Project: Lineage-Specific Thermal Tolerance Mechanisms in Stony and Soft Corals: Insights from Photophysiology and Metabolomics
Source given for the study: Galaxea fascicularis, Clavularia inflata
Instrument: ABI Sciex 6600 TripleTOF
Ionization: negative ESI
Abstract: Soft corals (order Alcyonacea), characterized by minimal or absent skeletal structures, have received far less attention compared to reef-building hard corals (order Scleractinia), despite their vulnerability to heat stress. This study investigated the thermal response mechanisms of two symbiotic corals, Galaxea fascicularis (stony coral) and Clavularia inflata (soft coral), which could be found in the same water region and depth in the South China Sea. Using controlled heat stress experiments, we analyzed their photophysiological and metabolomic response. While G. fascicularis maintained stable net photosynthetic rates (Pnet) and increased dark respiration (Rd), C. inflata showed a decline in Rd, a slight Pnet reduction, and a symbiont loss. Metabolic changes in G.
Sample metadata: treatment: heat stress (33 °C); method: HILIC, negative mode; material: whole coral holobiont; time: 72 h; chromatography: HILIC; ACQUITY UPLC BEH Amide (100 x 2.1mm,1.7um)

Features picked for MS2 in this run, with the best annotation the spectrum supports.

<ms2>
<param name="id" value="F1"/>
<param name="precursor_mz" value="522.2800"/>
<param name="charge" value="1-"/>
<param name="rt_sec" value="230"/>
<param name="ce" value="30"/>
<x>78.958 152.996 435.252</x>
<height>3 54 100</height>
<annotation>"" "C3H6O5P-" "C21H40O7P- (C3H5NO2 lost)"</annotation>
</ms2>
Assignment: Lipid LPS 18:1 (C24H46NO9P, [M-H]-); chains and positions are not fixed. Estimated probability 0.91.

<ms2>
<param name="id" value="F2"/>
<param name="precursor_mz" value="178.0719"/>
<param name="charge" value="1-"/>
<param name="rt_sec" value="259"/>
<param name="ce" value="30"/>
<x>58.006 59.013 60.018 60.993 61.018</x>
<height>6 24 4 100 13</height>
<annotation>"" "C2H3O2-" "" "CHO3-" ""</annotation>
</ms2>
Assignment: Composition C6H12NO5-; not identified further. Estimated probability 0.99.

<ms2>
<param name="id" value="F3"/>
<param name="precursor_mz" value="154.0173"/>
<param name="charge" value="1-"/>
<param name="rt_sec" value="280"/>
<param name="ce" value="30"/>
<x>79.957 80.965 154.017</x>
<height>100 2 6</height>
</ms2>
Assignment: Likely formula C3H9NO4S ([M-H]-, ion C3H8NO4S-). Likely class: Organic sulfonic acids and derivatives. Estimated probability 1.00.

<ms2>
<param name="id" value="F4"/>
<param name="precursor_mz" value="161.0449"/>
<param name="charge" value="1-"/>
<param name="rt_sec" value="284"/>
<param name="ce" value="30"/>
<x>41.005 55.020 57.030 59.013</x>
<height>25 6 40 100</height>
<annotation>"" "C3H3O-" "" "C2H3O2-"</annotation>
</ms2>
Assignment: Likely formula C6H10O5 ([M-H]-, ion C6H9O5-). Estimated probability 0.91.
Chance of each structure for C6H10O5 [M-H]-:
Meglutol, CC(O)(CC(=O)O)CC(=O)O 0.49
2-hydroxyhexanedioic acid, O=C(O)CCCC(O)C(=O)O 0.08
5,5-dihydroxy-2-(hydroxymethyl)oxan-4-one, O=C1CC(CO)OCC1(O)O 0.05
other 0.38

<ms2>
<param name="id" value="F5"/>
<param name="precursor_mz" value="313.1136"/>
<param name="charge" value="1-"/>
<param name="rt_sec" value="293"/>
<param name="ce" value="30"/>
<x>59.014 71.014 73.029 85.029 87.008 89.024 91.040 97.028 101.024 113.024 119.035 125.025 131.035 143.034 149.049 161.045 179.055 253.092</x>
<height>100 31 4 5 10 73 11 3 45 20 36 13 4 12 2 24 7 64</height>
<annotation>"C2H3O2-" "C3H3O2-" "C3H5O2-" "C4H5O2-" "C3H3O3-" "C3H5O3-" "C3H7O3-" "" "C4H5O3-" "C5H5O3-" "C4H7O4-" "C6H5O3-" "" "C6H7O4-" "" "C6H9O5-" "C6H11O6-" "C9H17O8- (C2H4O2 lost)"</annotation>
</ms2>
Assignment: Likely formula C9H18O8 ([M+CH3COO]-, ion C11H21O10-). Estimated probability 0.99.
Chance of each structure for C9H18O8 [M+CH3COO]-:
OCC(O)COC1OC(CO)C(O)C(O)C1O 0.27
2-(alpha-galactosyl)glycerol, OCC(CO)OC1OC(CO)C(O)C(O)C1O 0.12
3-(2,3-dihydroxypropoxy)-6-(hydroxymethyl)oxane-2,4,5-triol, OCC(O)COC1C(O)OC(CO)C(O)C1O 0.07
6-(2,3-dihydroxypropoxymethyl)oxane-2,3,4,5-tetrol, OCC(O)COCC1OC(O)C(O)C(O)C1O 0.04
CC(O)(CO)OC1OC(CO)C(O)C(O)C1O 0.03
other 0.47

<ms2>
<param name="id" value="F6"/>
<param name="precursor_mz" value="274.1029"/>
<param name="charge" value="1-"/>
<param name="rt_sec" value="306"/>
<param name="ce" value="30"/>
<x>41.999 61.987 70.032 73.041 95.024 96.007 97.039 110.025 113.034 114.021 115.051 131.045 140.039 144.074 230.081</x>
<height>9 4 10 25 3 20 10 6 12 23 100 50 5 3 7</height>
<annotation>"CNO-" "" "C3H4NO-" "C2H5N2O-" "" "C4H2NO2-" "C4H5N2O-" "C5H4NO2-" "C4H5N2O2-" "C4H4NO3-" "C4H7N2O2-" "C4H7N2O3-" "" "" ""</annotation>
</ms2>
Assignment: Likely formula C10H17N3O6 ([M-H]-, ion C10H16N3O6-). Likely class: Carboxylic acids and derivatives. Estimated probability 0.97.
Chance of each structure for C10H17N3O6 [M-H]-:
CC(=O)NC(C(=O)NC(CC(N)=O)C(=O)O)C(C)O (in silico) 0.10
other 0.90

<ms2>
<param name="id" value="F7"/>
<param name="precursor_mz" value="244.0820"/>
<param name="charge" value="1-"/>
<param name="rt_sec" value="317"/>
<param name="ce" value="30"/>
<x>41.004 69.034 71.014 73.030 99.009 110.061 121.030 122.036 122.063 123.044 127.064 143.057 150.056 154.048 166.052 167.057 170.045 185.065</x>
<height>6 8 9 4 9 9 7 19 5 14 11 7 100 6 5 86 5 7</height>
<annotation>"C2HO-" "C4H5O-" "C3H3O2-" "C3H5O2-" "C4H3O3-" "C6H8NO-" "C7H5O2-" "" "C7H8NO-" "C7H7O2-" "" "" "C8H8NO2- (C2H6O4 lost)" "" "C8H8NO3- (C2H6O3 lost)" "C5H11O6- (C5H3N lost)" "C7H8NO4- (C3H6O2 lost)" ""</annotation>
</ms2>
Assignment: Likely formula C10H15NO6 ([M-H]-, ion C10H14NO6-). Estimated probability 0.97.
Chance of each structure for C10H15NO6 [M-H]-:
COC1CC2C(=O)NC(CO)(C(=O)O)C2(C)O1 0.07
Mycosporine glycine, COC1=C(NCC(=O)O)CC(O)(CO)CC1=O 0.06
other 0.87

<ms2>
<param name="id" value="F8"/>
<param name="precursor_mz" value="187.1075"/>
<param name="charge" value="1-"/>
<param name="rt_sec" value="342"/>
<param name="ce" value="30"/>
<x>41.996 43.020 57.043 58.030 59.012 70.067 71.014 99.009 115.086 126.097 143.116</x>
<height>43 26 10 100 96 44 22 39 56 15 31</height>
<annotation>"" "C2H3O-" "" "C2H4NO-" "C2H3O2-" "C4H8N-" "C3H3O2-" "C4H3O3- (C4H12N2 lost)" "C5H11N2O- (C3H4O2 lost)" "" ""</annotation>
</ms2>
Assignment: Composition C8H15N2O3-; not identified further. Likely class: Carboxylic acids and derivatives. Estimated probability 1.00.

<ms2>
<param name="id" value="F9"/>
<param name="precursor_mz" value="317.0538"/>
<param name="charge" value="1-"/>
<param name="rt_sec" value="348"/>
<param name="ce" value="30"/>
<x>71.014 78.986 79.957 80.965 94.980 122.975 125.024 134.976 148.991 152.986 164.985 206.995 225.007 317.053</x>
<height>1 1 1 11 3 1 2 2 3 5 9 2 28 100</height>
<annotation>"" "" "" "HO3S-" "CH3O3S-" "" "C6H5O3-" "C3H3O4S-" "C4H5O4S-" "C3H5O5S-" "C4H5O5S-" "C6H7O6S-" "C6H9O7S- (C3H8O3 lost)" "precursor"</annotation>
</ms2>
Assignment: Likely formula C9H18O10S ([M-H]-, ion C9H17O10S-). Estimated probability 0.99.
Chance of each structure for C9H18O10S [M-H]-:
O=S(=O)(O)CC1OC(OCC(O)CO)C(O)C(O)C1O 0.44
O=S(=O)(O)CC1OC(OC(CO)CO)C(O)C(O)C1O 0.19
other 0.37

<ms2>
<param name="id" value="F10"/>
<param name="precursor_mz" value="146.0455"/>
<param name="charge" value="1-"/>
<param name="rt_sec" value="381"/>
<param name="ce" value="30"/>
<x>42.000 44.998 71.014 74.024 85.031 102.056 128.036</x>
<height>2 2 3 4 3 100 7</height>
<annotation>"" "" "" "" "" "C4H8NO2- (CO2 lost)" "C5H6NO3- (H2O lost)"</annotation>
</ms2>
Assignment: glutamic acid, NC(CCC(=O)O)C(=O)O; C5H9NO4, [M-H]-. No standard was run. Likely class: Carboxylic acids and derivatives. Estimated probability 0.93.
Chance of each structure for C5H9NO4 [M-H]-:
glutamic acid, NC(CCC(=O)O)C(=O)O 0.93
other 0.07

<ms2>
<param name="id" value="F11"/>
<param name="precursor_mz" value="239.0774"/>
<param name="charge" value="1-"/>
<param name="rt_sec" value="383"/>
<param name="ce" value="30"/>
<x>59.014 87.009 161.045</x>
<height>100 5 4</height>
<annotation>"C2H3O2-" "C3H3O3-" ""</annotation>
</ms2>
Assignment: Composition C8H15O8-; not identified further. Likely class: Organooxygen compounds. Estimated probability 1.00.
Chance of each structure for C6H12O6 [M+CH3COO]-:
myo-Inositol, OC1C(O)C(O)C(O)C(O)C1O 0.30
other 0.70

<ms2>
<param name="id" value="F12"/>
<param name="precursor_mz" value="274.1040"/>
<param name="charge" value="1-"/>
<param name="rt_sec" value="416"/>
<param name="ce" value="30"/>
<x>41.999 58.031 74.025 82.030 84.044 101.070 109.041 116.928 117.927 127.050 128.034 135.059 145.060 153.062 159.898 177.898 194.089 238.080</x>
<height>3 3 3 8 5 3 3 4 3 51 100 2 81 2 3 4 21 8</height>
<annotation>"" "" "" "C4H4NO-" "" "" "" "" "" "C5H7N2O2-" "C5H6NO3-" "" "C5H9N2O3-" "" "" "" "" ""</annotation>
</ms2>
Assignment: Composition C10H16N3O6-; not identified further. Estimated probability 1.00.

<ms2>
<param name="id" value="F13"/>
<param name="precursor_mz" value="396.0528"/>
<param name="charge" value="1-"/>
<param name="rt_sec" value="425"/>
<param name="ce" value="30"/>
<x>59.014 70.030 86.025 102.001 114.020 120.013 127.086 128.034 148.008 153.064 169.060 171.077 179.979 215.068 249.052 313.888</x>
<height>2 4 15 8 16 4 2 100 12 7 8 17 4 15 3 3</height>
<annotation>"" "C3H4NO-" "C3H4NO2-" "C3H4NOS-" "C4H4NO3-" "C3H6NO2S-" "" "C5H6NO3-" "C4H6NO3S-" "" "C7H9N2O3-" "C7H11N2O3-" "" "" "" ""</annotation>
</ms2>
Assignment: Likely formula C12H19N3O8S2 ([M-H]-, ion C12H18N3O8S2-). Likely class: Carboxylic acids and derivatives. Estimated probability 1.00.
Chance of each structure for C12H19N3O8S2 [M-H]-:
NC(CCC(=O)NC(CSSCC(NC=O)C(=O)O)C(=O)O)C(=O)O (in silico) 0.16
other 0.84

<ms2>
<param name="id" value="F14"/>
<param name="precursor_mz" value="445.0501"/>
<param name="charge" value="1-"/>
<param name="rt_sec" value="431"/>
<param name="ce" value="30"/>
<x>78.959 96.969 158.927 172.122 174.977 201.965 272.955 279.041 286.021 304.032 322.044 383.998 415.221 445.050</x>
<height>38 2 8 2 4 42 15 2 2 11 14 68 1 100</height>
<annotation>"O3P-" "" "" "" "" "" "" "" "" "" "" "C9H12N3O10P2- (C2H7NO lost)" "" "precursor"</annotation>
</ms2>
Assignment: Cdp-ethanolamine, NCCOP(=O)(O)OP(=O)(O)OCC1OC(n2ccc(N)nc2=O)C(O)C1O or a close isomer (C11H20N4O11P2, [M-H]-). Estimated probability 1.00.
Chance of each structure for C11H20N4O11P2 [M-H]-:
Cdp-ethanolamine, NCCOP(=O)(O)OP(=O)(O)OCC1OC(n2ccc(N)nc2=O)C(O)C1O 0.48
other 0.52
